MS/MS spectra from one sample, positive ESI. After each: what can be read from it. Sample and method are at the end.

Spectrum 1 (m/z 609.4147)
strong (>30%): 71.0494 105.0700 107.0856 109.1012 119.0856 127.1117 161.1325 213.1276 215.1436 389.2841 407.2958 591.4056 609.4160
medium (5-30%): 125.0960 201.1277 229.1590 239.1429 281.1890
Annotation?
Ion formula C38H57O6+; adduct and structure open. Elutes at 314 s.

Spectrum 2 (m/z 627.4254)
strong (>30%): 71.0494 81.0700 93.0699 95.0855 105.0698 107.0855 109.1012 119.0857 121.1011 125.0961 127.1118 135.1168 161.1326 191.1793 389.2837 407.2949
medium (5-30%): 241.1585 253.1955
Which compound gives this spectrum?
Best ion formula, uncertain: C38H59O7+. This ion alone may not settle the call. Elutes at 314 s.

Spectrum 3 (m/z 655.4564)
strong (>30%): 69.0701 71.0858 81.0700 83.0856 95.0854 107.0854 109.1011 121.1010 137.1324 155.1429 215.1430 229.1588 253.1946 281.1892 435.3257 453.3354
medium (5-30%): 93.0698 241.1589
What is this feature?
Best ion formula, uncertain: C40H63O7+. Elutes at 332 s.

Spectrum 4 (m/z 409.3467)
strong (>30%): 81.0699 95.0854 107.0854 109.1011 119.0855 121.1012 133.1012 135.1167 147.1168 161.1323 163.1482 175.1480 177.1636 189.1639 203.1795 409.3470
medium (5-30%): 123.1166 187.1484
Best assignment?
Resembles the [M+H-H2O]+ spectrum of Beta-Boswellic acid (CC1CCC2(C)CCC3(C)C(=CCC4C5(C)CCC(O)C(C)(C(=O)O)C5CCC43C)C2C1C, m/z 439.3571); the precursor differs by -CH2O. That gives C29H45O+. Elutes at 339 s.

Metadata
Source given for the study: environmental samples
Instrument: Q Exactive
Preparation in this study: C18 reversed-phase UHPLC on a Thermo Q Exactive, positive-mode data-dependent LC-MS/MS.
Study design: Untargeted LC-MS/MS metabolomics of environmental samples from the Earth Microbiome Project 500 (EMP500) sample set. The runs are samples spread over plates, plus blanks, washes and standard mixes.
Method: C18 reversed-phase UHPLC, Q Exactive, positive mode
Data set: EMP 500 Metabolomics
Keywords: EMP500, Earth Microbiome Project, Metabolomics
